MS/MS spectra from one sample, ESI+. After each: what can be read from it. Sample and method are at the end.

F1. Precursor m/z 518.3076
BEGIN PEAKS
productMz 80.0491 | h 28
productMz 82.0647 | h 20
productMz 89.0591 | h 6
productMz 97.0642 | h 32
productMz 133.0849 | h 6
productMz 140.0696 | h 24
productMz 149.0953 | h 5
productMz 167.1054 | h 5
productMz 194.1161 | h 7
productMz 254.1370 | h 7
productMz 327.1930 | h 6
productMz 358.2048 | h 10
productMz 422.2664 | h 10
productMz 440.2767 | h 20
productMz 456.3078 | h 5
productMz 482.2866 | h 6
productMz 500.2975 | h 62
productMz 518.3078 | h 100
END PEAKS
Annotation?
Composition C29H44NO7+; not identified further. Estimated probability 0.98. RT = 476 s.
Peaks:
518.3078 C29H44NO7+ (precursor)
500.2975 C29H42NO6+ (H2O lost)
482.2866 C29H40NO5+ (2 H2O lost)
456.3078 C28H42NO4+ (CH2O3 lost)
440.2767 C27H38NO4+ (C2H6O3 lost)
422.2664 C27H36NO3+ (C2H8O4 lost)
327.1930 C21H27O3+
254.1370 C13H20NO4+
194.1161 C11H16NO2+
167.1054 C10H15O2+
149.0953 C10H13O+
140.0696 C7H10NO2+
97.0642 C6H9O+
82.0647 C5H8N+
80.0491 C5H6N+

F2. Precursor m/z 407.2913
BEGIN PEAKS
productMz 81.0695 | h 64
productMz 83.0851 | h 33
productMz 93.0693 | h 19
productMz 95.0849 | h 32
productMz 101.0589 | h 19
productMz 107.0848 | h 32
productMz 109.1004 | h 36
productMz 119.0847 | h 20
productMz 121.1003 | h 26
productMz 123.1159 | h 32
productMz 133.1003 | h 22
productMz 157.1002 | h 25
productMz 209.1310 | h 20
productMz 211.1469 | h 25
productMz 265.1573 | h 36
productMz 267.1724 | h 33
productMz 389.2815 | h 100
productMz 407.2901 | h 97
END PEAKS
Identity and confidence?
Tentative composition C28H39O2+. Estimated probability 0.82. RT = 486 s.
Peaks:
407.2901 C28H39O2+ (precursor)
389.2815 C28H37O+ (H2O lost)
267.1724 C19H23O+
265.1573 C19H21O+
211.1469 C16H19+
209.1310 C16H17+
157.1002 C12H13+
133.1003 C10H13+
123.1159 C9H15+
121.1003 C9H13+
119.0847 C9H11+
109.1004 C8H13+
107.0848 C8H11+
101.0589 C5H9O2+
95.0849 C7H11+
93.0693 C7H9+
83.0851 C6H11+
81.0695 C6H9+

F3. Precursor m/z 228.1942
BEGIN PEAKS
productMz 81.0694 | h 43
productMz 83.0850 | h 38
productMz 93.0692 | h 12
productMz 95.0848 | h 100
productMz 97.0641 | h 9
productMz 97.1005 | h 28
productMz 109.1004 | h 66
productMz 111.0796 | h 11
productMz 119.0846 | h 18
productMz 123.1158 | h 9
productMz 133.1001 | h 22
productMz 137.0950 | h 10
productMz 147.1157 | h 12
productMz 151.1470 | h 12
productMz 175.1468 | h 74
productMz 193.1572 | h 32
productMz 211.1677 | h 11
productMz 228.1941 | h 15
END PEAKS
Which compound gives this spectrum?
Composition C13H26NO2+; not identified further. Likely class: Fatty Acyls. Estimated probability 1.00. RT = 465 s.
Peaks:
228.1941 C13H26NO2+ (precursor)
211.1677 C13H23O2+ (NH3 lost)
193.1572 C13H21O+ (H2O + NH3 lost)
175.1468 C13H19+ (2 H2O + NH3 lost)
151.1470 C11H19+ (C2H7NO2 lost)
147.1157 C11H15+ (C2H11NO2 lost)
133.1001 C10H13+ (C3H13NO2 lost)
123.1158 C9H15+
119.0846 C9H11+
111.0796 C7H11O+
109.1004 C8H13+
97.1005 C7H13+
97.0641 C6H9O+
95.0848 C7H11+
93.0692 C7H9+
83.0850 C6H11+
81.0694 C6H9+

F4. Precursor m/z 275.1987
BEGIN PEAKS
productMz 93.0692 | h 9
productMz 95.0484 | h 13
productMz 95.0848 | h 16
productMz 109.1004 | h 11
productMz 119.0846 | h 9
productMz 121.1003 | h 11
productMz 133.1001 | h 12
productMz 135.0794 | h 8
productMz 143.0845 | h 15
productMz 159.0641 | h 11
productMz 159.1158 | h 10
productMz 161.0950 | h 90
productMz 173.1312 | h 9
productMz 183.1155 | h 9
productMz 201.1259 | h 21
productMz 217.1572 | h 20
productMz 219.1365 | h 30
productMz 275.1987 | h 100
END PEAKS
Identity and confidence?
Composition C18H27O2+; not identified further. Estimated probability 1.00. RT = 477 s.
Peaks:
275.1987 C18H27O2+ (precursor)
219.1365 C14H19O2+ (C4H8 lost)
217.1572 C15H21O+ (C3H6O lost)
201.1259 C14H17O+ (C4H10O lost)
173.1312 C13H17+
161.0950 C11H13O+
159.1158 C12H15+
143.0845 C11H11+
135.0794 C9H11O+
133.1001 C10H13+
121.1003 C9H13+
119.0846 C9H11+
109.1004 C8H13+
95.0848 C7H11+
95.0484 C6H7O+
93.0692 C7H9+

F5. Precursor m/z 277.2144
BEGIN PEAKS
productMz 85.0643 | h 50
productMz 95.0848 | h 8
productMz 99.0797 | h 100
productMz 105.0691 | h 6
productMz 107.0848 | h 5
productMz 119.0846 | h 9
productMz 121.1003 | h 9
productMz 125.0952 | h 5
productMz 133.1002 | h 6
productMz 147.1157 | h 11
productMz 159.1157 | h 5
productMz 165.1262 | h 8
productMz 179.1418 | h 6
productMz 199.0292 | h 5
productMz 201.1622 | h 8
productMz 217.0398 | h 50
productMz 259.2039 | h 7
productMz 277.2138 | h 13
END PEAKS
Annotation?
Composition C18H29O2+; not identified further. Estimated probability 1.00. RT = 472 s.
Peaks:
277.2138 C18H29O2+ (precursor)
259.2039 C18H27O+ (H2O lost)
201.1622 C15H21+ (C3H8O2 lost)
179.1418 C12H19O+ (C6H10O lost)
165.1262 C11H17O+
159.1157 C12H15+
147.1157 C11H15+
133.1002 C10H13+
125.0952 C8H13O+
121.1003 C9H13+
119.0846 C9H11+
107.0848 C8H11+
105.0691 C8H9+
99.0797 C6H11O+
95.0848 C7H11+
85.0643 C5H9O+

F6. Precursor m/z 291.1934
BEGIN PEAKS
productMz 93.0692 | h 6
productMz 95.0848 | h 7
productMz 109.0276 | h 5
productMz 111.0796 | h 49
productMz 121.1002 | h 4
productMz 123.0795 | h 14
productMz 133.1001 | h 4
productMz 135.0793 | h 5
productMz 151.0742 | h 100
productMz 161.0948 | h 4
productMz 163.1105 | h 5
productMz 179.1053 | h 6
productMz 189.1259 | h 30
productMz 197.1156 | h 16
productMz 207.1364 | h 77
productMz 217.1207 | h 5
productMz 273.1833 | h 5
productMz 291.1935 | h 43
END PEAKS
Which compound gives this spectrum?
Composition C18H27O3+; not identified further. Estimated probability 0.99. RT = 487 s.
Peaks:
291.1935 C18H27O3+ (precursor)
273.1833 C18H25O2+ (H2O lost)
217.1207 C14H17O2+ (C4H10O lost)
207.1364 C13H19O2+ (C5H8O lost)
197.1156 C11H17O3+ (C7H10 lost)
189.1259 C13H17O+
179.1053 C11H15O2+
163.1105 C11H15O+
151.0742 C9H11O2+
135.0793 C9H11O+
133.1001 C10H13+
123.0795 C8H11O+
111.0796 C7H11O+
109.0276 C6H5O2+
95.0848 C7H11+
93.0692 C7H9+

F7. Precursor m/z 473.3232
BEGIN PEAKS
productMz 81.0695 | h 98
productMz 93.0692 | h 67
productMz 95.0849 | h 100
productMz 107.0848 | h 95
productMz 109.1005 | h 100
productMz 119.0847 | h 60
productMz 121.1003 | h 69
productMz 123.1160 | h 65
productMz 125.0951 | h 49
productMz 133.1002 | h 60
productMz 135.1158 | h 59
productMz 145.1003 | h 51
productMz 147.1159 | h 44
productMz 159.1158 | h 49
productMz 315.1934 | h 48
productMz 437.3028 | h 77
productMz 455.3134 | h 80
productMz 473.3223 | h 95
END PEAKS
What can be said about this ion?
Composition C29H45O5+; not identified further. Estimated probability 1.00. RT = 491 s.
Peaks:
473.3223 C29H45O5+ (precursor)
455.3134 C29H43O4+ (H2O lost)
437.3028 C29H41O3+ (2 H2O lost)
315.1934 C20H27O3+
159.1158 C12H15+
147.1159 C11H15+
145.1003 C11H13+
135.1158 C10H15+
133.1002 C10H13+
125.0951 C8H13O+
123.1160 C9H15+
121.1003 C9H13+
119.0847 C9H11+
109.1005 C8H13+
107.0848 C8H11+
95.0849 C7H11+
93.0692 C7H9+
81.0695 C6H9+

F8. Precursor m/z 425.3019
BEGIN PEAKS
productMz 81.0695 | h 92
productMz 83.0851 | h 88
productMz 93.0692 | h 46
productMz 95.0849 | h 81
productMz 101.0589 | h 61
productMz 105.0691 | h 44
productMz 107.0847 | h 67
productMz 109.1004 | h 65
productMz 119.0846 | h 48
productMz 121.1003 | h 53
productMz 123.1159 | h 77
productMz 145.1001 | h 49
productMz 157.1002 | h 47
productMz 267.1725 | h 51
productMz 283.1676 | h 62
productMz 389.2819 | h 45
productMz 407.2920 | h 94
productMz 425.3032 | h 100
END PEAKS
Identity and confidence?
Composition C28H41O3+; not identified further. Estimated probability 1.00. RT = 485 s.
Peaks:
425.3032 C28H41O3+ (precursor)
407.2920 C28H39O2+ (H2O lost)
389.2819 C28H37O+ (2 H2O lost)
283.1676 C19H23O2+
267.1725 C19H23O+
157.1002 C12H13+
145.1001 C11H13+
123.1159 C9H15+
121.1003 C9H13+
119.0846 C9H11+
109.1004 C8H13+
107.0847 C8H11+
105.0691 C8H9+
101.0589 C5H9O2+
95.0849 C7H11+
93.0692 C7H9+
83.0851 C6H11+
81.0695 C6H9+

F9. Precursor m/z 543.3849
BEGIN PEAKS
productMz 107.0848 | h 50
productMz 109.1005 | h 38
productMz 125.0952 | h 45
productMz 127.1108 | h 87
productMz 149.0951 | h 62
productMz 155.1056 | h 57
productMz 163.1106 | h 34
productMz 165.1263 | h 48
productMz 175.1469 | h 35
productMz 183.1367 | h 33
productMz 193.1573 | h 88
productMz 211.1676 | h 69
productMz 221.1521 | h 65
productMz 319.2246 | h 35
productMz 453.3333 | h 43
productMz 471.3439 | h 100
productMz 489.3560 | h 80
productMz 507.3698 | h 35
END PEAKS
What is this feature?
C30H55O8+; most likely C30H54O8 as [M+H]+. No structure assigned. Likely class: Prenol lipids. Estimated probability 0.93. RT = 489 s.
Peaks:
471.3439 C30H47O4+ (H8O4 lost)
453.3333 C30H45O3+ (H10O5 lost)
221.1521 C14H21O2+
211.1676 C13H23O2+
193.1573 C13H21O+
183.1367 C11H19O2+
175.1469 C13H19+
165.1263 C11H17O+
163.1106 C11H15O+
155.1056 C9H15O2+
149.0951 C10H13O+
127.1108 C8H15O+
125.0952 C8H13O+
109.1005 C8H13+
107.0848 C8H11+

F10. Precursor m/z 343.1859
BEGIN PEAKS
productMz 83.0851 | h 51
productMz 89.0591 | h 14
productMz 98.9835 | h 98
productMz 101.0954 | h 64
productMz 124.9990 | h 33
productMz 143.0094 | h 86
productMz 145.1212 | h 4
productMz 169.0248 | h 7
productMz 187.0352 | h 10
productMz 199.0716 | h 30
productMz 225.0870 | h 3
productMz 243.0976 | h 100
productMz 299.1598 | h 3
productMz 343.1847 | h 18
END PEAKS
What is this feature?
C14H32O7P+; most likely C14H31O7P as [M+H]+. No structure assigned. Likely class: Organic phosphoric acids and derivatives. Estimated probability 0.99. RT = 471 s.
Peaks:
343.1847 C14H32O7P+ (precursor)
243.0976 C8H20O6P+
199.0716 C6H16O5P+
187.0352 C4H12O6P+
169.0248 C4H10O5P+
143.0094 C2H8O5P+
124.9990 C2H6O4P+
101.0954 C6H13O+
98.9835 H4O4P+
89.0591 C4H9O2+
83.0851 C6H11+
Chance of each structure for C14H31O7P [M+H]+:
bis(2-butoxyethyl) 2-hydroxyethyl phosphate, CCCCOCCOP(=O)(OCCO)OCCOCCCC (0.51)
CCCCOCCOCCOP(=O)(O)OCCOCCCC (in silico) (0.05)
none of these (0.44)

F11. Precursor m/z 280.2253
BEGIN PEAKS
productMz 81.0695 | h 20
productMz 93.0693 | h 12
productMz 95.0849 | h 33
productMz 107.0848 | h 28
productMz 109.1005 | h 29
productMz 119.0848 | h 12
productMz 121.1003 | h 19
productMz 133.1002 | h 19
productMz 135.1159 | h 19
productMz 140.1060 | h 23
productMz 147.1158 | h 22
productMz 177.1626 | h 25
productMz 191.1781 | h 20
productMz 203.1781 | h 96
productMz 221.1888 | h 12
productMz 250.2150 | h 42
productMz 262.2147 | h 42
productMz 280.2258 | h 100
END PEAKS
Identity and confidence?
Composition C17H30NO2+; not identified further. Estimated probability 1.00. RT = 471 s.
Peaks:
280.2258 C17H30NO2+ (precursor)
262.2147 C17H28NO+ (H2O lost)
250.2150 C16H28NO+ (CH2O lost)
221.1888 C15H25O+ (C2H5NO lost)
203.1781 C15H23+ (C2H7NO2 lost)
191.1781 C14H23+ (C3H7NO2 lost)
177.1626 C13H21+
147.1158 C11H15+
140.1060 C8H14NO+
135.1159 C10H15+
133.1002 C10H13+
121.1003 C9H13+
119.0848 C9H11+
109.1005 C8H13+
107.0848 C8H11+
95.0849 C7H11+
93.0693 C7H9+
81.0695 C6H9+

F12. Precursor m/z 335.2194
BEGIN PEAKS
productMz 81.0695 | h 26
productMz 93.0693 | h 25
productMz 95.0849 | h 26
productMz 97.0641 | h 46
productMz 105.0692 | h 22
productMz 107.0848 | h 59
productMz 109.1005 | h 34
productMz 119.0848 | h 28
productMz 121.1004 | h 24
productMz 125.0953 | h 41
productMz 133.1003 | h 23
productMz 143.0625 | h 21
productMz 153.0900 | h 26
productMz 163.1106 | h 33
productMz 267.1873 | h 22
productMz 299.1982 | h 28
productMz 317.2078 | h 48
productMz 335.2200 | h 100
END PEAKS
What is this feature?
Composition C20H31O4+; not identified further. Estimated probability 1.00. RT = 470 s.
Peaks:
335.2200 C20H31O4+ (precursor)
299.1982 C20H27O2+ (2 H2O lost)
163.1106 C11H15O+
153.0900 C9H13O2+
133.1003 C10H13+
125.0953 C8H13O+
121.1004 C9H13+
119.0848 C9H11+
109.1005 C8H13+
107.0848 C8H11+
105.0692 C8H9+
97.0641 C6H9O+
95.0849 C7H11+
93.0693 C7H9+
81.0695 C6H9+

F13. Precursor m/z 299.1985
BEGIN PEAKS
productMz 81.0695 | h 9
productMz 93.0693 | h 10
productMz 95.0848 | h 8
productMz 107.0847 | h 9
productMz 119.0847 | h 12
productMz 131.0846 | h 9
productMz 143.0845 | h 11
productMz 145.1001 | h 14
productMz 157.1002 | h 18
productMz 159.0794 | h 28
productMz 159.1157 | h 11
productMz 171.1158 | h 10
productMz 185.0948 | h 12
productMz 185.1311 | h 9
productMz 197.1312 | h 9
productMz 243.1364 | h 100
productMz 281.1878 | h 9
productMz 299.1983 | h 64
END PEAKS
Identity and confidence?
Tentative composition C20H27O2+. Estimated probability 0.78. Possibly an in-source product of F12. RT = 472 s.
Peaks:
299.1983 C20H27O2+ (precursor)
281.1878 C20H25O+ (H2O lost)
243.1364 C16H19O2+ (C4H8 lost)
197.1312 C15H17+
185.1311 C14H17+
185.0948 C13H13O+
171.1158 C13H15+
159.1157 C12H15+
159.0794 C11H11O+
157.1002 C12H13+
145.1001 C11H13+
143.0845 C11H11+
131.0846 C10H11+
119.0847 C9H11+
107.0847 C8H11+
95.0848 C7H11+
93.0693 C7H9+
81.0695 C6H9+

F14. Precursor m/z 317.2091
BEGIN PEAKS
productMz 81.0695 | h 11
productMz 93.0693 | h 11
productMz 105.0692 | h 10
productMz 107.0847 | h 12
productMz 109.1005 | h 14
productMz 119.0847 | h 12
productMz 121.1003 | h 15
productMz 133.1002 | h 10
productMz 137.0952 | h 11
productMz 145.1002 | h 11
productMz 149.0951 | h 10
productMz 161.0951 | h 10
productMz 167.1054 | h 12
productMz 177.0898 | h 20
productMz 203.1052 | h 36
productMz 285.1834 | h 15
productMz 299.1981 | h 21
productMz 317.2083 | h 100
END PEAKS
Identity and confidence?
Composition C20H29O3+; not identified further. Estimated probability 1.00. Possibly an in-source product of F12. RT = 473 s.
Peaks:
317.2083 C20H29O3+ (precursor)
299.1981 C20H27O2+ (H2O lost)
285.1834 C19H25O2+ (CH4O lost)
203.1052 C13H15O2+
177.0898 C11H13O2+
167.1054 C10H15O2+
161.0951 C11H13O+
149.0951 C10H13O+
145.1002 C11H13+
137.0952 C9H13O+
133.1002 C10H13+
121.1003 C9H13+
119.0847 C9H11+
109.1005 C8H13+
107.0847 C8H11+
105.0692 C8H9+
93.0693 C7H9+
81.0695 C6H9+

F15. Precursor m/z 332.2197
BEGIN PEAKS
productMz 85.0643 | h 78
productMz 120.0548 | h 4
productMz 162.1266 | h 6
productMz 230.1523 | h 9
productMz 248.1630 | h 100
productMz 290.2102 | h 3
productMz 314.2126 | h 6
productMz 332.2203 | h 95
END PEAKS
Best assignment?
Composition C20H30NO3+; not identified further. Estimated probability 1.00. RT = 490 s.
Peaks:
332.2203 C20H30NO3+ (precursor)
248.1630 C15H22NO2+ (C5H8O lost)
230.1523 C15H20NO+
162.1266 C11H16N+
85.0643 C5H9O+

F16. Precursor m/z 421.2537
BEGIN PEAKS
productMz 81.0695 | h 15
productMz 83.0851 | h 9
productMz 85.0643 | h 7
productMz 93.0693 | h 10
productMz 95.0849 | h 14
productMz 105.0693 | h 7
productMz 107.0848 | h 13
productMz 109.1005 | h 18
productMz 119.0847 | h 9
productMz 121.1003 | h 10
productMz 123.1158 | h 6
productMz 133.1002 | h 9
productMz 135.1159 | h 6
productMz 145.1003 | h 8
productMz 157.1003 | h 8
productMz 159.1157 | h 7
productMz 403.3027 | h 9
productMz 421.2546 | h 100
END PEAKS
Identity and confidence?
C22H38NaO6+; most likely C22H38O6 as [M+Na]+. No structure assigned. Another ion of the same compound would help confirm this. Estimated probability 0.91. RT = 492 s.
Peaks:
421.2546 C22H38NaO6+ (precursor)
159.1157 C12H15+
157.1003 C12H13+
145.1003 C11H13+
135.1159 C10H15+
133.1002 C10H13+
123.1158 C9H15+
121.1003 C9H13+
119.0847 C9H11+
109.1005 C8H13+
107.0848 C8H11+
105.0693 C8H9+
95.0849 C7H11+
93.0693 C7H9+
85.0643 C5H9O+
83.0851 C6H11+
81.0695 C6H9+

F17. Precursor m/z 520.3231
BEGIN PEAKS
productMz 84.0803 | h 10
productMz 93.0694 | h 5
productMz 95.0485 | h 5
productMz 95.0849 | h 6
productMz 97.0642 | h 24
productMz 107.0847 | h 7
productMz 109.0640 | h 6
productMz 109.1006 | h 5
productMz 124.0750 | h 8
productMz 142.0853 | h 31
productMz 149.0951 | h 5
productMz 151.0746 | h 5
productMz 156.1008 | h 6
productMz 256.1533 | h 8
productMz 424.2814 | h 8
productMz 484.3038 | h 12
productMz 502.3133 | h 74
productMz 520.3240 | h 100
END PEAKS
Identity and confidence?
Composition C29H46NO7+; not identified further. Estimated probability 0.97. RT = 488 s.
Peaks:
520.3240 C29H46NO7+ (precursor)
502.3133 C29H44NO6+ (H2O lost)
484.3038 C29H42NO5+ (2 H2O lost)
424.2814 C27H38NO3+ (C2H8O4 lost)
256.1533 C13H22NO4+
156.1008 C8H14NO2+
151.0746 C9H11O2+
149.0951 C10H13O+
142.0853 C7H12NO2+
124.0750 C7H10NO+
109.1006 C8H13+
109.0640 C7H9O+
107.0847 C8H11+
97.0642 C6H9O+
95.0849 C7H11+
95.0485 C6H7O+
93.0694 C7H9+
84.0803 C5H10N+

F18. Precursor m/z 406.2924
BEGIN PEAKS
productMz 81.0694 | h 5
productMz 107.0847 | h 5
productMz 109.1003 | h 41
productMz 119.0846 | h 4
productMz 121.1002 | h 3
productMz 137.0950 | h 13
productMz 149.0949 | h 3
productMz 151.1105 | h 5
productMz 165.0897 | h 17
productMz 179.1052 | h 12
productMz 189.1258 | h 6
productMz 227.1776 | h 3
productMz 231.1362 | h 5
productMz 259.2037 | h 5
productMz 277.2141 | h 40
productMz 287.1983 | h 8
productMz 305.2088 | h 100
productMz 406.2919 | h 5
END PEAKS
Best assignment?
Composition C24H40NO4+; not identified further. Estimated probability 0.94. RT = 474 s.
Peaks:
406.2919 C24H40NO4+ (precursor)
305.2088 C19H29O3+
287.1983 C19H27O2+
277.2141 C18H29O2+
259.2037 C18H27O+
231.1362 C15H19O2+
189.1258 C13H17O+
179.1052 C11H15O2+
165.0897 C10H13O2+
151.1105 C10H15O+
137.0950 C9H13O+
109.1003 C8H13+
107.0847 C8H11+
81.0694 C6H9+

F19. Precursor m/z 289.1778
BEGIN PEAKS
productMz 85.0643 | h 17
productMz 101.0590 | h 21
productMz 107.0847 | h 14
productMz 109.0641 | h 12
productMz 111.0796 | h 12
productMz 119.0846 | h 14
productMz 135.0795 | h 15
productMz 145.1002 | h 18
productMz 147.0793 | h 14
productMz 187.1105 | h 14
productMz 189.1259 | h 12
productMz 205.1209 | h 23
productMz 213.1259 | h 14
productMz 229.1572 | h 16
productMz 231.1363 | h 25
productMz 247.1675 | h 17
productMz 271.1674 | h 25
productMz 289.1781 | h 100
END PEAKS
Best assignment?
Composition C18H25O3+; not identified further. Estimated probability 0.99. RT = 468 s.
Peaks:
289.1781 C18H25O3+ (precursor)
271.1674 C18H23O2+ (H2O lost)
247.1675 C16H23O2+ (C2H2O lost)
231.1363 C15H19O2+ (C3H6O lost)
229.1572 C16H21O+ (C2H4O2 lost)
213.1259 C15H17O+ (C3H8O2 lost)
205.1209 C13H17O2+ (C5H8O lost)
189.1259 C13H17O+
187.1105 C13H15O+
147.0793 C10H11O+
145.1002 C11H13+
135.0795 C9H11O+
119.0846 C9H11+
111.0796 C7H11O+
109.0641 C7H9O+
107.0847 C8H11+
101.0590 C5H9O2+
85.0643 C5H9O+

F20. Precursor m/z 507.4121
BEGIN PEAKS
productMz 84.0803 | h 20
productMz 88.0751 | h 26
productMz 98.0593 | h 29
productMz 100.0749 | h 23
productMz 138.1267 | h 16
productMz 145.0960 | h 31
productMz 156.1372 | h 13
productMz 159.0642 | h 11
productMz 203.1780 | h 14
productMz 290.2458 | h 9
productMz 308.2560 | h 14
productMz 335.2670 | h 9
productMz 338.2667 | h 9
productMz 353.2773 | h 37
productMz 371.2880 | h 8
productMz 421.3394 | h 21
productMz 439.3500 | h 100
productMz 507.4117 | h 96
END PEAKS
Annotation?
Composition C30H55N2O4+; not identified further. Estimated probability 0.93. RT = 475 s.
Peaks:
507.4117 C30H55N2O4+ (precursor)
439.3500 C25H47N2O4+ (C5H8 lost)
421.3394 C25H45N2O3+ (C5H10O lost)
371.2880 C20H39N2O4+
353.2773 C20H37N2O3+
338.2667 C20H36NO3+
335.2670 C20H35N2O2+
308.2560 C19H34NO2+
290.2458 C19H32NO+
203.1780 C15H23+
159.0642 C7H11O4+
156.1372 C9H18NO+
145.0960 C6H13N2O2+
138.1267 C9H16N+
100.0749 C5H10NO+
98.0593 C5H8NO+
88.0751 C4H10NO+
84.0803 C5H10N+

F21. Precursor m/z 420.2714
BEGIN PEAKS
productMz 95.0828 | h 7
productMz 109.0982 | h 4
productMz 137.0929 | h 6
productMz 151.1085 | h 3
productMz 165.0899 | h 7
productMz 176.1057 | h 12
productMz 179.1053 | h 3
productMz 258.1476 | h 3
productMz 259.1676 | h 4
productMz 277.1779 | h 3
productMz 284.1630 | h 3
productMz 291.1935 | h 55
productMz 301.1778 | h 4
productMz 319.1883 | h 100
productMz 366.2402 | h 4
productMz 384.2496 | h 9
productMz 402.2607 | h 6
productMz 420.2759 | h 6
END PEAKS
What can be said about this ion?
Composition C24H38NO5+; not identified further. Estimated probability 0.96. RT = 481 s.
Peaks:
420.2759 C24H38NO5+ (precursor)
402.2607 C24H36NO4+ (H2O lost)
384.2496 C24H34NO3+ (2 H2O lost)
319.1883 C19H27O4+
291.1935 C18H27O3+
176.1057 C11H14NO+
165.0899 C10H13O2+

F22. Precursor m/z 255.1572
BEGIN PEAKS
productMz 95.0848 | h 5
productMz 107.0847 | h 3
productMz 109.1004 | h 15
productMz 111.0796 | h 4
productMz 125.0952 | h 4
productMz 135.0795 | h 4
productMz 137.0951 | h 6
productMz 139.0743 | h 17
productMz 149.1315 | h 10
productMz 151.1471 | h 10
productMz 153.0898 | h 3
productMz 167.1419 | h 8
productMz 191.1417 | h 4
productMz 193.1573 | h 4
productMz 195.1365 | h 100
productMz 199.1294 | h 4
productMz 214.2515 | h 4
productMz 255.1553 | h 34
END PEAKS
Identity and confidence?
Composition C14H23O4+; not identified further. Estimated probability 0.99. RT = 492 s.
Peaks:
255.1553 C14H23O4+ (precursor)
195.1365 C12H19O2+ (C2H4O2 lost)
167.1419 C11H19O+ (C3H4O3 lost)
151.1471 C11H19+
149.1315 C11H17+
139.0743 C8H11O2+
137.0951 C9H13O+
109.1004 C8H13+
95.0848 C7H11+

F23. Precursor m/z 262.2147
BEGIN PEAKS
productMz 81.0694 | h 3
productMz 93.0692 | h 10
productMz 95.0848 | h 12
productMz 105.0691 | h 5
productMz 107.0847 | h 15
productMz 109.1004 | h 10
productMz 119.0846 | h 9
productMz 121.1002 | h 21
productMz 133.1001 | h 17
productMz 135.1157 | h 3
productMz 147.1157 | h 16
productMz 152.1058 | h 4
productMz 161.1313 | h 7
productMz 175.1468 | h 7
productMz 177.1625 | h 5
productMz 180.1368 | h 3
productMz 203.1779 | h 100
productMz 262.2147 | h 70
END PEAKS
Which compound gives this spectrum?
Composition C17H28NO+; not identified further. Estimated probability 0.98. RT = 486 s.
Peaks:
262.2147 C17H28NO+ (precursor)
203.1779 C15H23+ (C2H5NO lost)
177.1625 C13H21+ (C4H7NO lost)
175.1468 C13H19+ (C4H9NO lost)
161.1313 C12H17+
152.1058 C9H14NO+
147.1157 C11H15+
133.1001 C10H13+
121.1002 C9H13+
119.0846 C9H11+
109.1004 C8H13+
107.0847 C8H11+
105.0691 C8H9+
95.0848 C7H11+
93.0692 C7H9+

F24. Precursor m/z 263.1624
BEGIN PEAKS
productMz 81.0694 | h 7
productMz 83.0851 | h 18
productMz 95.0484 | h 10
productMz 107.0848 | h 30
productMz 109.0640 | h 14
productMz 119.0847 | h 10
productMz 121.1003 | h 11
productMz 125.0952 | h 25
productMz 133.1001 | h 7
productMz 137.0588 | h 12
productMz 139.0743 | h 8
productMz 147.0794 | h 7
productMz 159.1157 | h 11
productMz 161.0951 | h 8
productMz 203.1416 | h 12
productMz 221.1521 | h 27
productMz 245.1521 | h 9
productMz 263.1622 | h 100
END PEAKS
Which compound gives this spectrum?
Composition C16H23O3+; not identified further. Estimated probability 1.00. RT = 482 s.
Peaks:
263.1622 C16H23O3+ (precursor)
245.1521 C16H21O2+ (H2O lost)
221.1521 C14H21O2+ (C2H2O lost)
203.1416 C14H19O+ (C2H4O2 lost)
161.0951 C11H13O+
159.1157 C12H15+
147.0794 C10H11O+
139.0743 C8H11O2+
137.0588 C8H9O2+
133.1001 C10H13+
125.0952 C8H13O+
121.1003 C9H13+
119.0847 C9H11+
109.0640 C7H9O+
107.0848 C8H11+
95.0484 C6H7O+
83.0851 C6H11+
81.0694 C6H9+

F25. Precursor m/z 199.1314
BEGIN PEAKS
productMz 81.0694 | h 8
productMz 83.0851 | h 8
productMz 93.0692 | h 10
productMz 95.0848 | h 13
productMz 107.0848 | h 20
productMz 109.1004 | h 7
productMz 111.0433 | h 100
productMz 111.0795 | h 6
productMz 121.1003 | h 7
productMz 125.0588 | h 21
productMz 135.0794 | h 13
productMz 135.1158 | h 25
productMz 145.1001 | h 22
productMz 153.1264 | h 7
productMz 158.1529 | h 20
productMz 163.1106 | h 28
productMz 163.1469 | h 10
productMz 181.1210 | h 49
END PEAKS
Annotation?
Composition C11H19O3+; not identified further. Estimated probability 1.00. RT = 469 s.
Peaks:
181.1210 C11H17O2+ (H2O lost)
163.1106 C11H15O+ (2 H2O lost)
153.1264 C10H17O+ (CH2O2 lost)
145.1001 C11H13+ (3 H2O lost)
135.1158 C10H15+ (CH2O2 + H2O lost)
135.0794 C9H11O+ (C2H8O2 lost)
125.0588 C7H9O2+ (C4H10O lost)
121.1003 C9H13+ (C2H6O3 lost)
111.0795 C7H11O+ (C4H8O2 lost)
111.0433 C6H7O2+ (C5H12O lost)
109.1004 C8H13+ (C3H6O3 lost)
107.0848 C8H11+ (C3H8O3 lost)
95.0848 C7H11+
93.0692 C7H9+
83.0851 C6H11+
81.0694 C6H9+

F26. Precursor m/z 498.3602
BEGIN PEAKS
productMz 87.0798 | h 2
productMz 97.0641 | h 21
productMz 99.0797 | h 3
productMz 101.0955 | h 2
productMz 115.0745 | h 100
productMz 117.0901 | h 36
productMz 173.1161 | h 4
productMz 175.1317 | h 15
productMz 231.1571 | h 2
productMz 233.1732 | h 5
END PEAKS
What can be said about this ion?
C24H52NO9+; most likely C24H48O9 as [M+NH4]+. No structure assigned. Estimated probability 0.92. RT = 464 s.
Peaks:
233.1732 C12H25O4+
175.1317 C9H19O3+
173.1161 C9H17O3+
117.0901 C6H13O2+
115.0745 C6H11O2+
97.0641 C6H9O+

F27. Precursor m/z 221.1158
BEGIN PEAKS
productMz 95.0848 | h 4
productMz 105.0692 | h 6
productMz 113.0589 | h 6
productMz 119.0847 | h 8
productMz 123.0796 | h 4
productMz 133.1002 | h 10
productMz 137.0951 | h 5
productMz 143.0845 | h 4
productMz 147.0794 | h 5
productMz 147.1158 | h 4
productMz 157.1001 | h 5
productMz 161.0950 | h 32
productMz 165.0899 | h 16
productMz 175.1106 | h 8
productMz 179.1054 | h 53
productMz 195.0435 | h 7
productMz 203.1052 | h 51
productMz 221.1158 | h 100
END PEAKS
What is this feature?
Composition C13H17O3+; not identified further. Estimated probability 1.00. RT = 481 s.
Peaks:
221.1158 C13H17O3+ (precursor)
203.1052 C13H15O2+ (H2O lost)
179.1054 C11H15O2+ (C2H2O lost)
175.1106 C12H15O+ (CH2O2 lost)
165.0899 C10H13O2+ (C3H4O lost)
161.0950 C11H13O+ (C2H4O2 lost)
157.1001 C12H13+ (CH2O2 + H2O lost)
147.1158 C11H15+ (C2H2O3 lost)
147.0794 C10H11O+ (C3H6O2 lost)
143.0845 C11H11+ (C2H6O3 lost)
137.0951 C9H13O+ (C4H4O2 lost)
133.1002 C10H13+ (C3H4O3 lost)
123.0796 C8H11O+ (C5H6O2 lost)
119.0847 C9H11+
113.0589 C6H9O2+
105.0692 C8H9+
95.0848 C7H11+

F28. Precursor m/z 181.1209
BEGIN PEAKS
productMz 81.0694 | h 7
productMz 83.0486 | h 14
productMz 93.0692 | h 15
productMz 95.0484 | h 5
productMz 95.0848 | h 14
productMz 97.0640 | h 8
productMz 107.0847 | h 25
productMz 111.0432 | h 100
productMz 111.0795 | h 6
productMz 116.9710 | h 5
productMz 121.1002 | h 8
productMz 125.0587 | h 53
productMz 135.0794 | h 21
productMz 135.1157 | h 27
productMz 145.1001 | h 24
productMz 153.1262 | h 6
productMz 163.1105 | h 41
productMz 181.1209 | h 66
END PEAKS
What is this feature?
Composition C11H17O2+; not identified further. Estimated probability 1.00. RT = 468 s.
Peaks:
181.1209 C11H17O2+ (precursor)
163.1105 C11H15O+ (H2O lost)
153.1262 C10H17O+ (CO lost)
145.1001 C11H13+ (2 H2O lost)
135.1157 C10H15+ (CH2O2 lost)
135.0794 C9H11O+ (C2H6O lost)
125.0587 C7H9O2+ (C4H8 lost)
121.1002 C9H13+ (C2H4O2 lost)
111.0795 C7H11O+ (C4H6O lost)
111.0432 C6H7O2+ (C5H10 lost)
107.0847 C8H11+ (C3H6O2 lost)
97.0640 C6H9O+ (C5H8O lost)
95.0848 C7H11+ (C4H6O2 lost)
95.0484 C6H7O+ (C5H10O lost)
93.0692 C7H9+ (C4H8O2 lost)
83.0486 C5H7O+ (C6H10O lost)
81.0694 C6H9+

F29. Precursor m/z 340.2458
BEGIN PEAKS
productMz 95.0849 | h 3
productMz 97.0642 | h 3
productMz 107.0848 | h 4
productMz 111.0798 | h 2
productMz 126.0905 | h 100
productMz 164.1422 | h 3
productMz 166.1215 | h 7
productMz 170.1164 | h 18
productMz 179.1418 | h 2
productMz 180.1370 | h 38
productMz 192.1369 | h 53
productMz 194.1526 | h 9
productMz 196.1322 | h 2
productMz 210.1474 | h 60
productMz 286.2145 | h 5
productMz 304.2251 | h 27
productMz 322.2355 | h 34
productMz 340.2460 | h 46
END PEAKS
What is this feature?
C19H34NO4+; most likely C19H33NO4 as [M+H]+. No structure assigned. Estimated probability 0.94. RT = 486 s.
Peaks:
340.2460 C19H34NO4+ (precursor)
322.2355 C19H32NO3+ (H2O lost)
304.2251 C19H30NO2+ (2 H2O lost)
286.2145 C19H28NO+ (3 H2O lost)
210.1474 C12H20NO2+
194.1526 C12H20NO+
192.1369 C12H18NO+
180.1370 C11H18NO+
170.1164 C9H16NO2+
166.1215 C10H16NO+
126.0905 C7H12NO+

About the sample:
Source given for the study: environmental samples
MS platform: Q Exactive
Preparation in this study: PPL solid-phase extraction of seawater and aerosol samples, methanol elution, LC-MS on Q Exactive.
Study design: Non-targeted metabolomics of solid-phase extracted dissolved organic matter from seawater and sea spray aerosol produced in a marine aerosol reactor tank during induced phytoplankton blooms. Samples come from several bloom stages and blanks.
Sample: extract: PPL solid-phase extraction, methanol elution; time: bloom 1
Study: IIN - MART2018 Sea Spray Aerosol
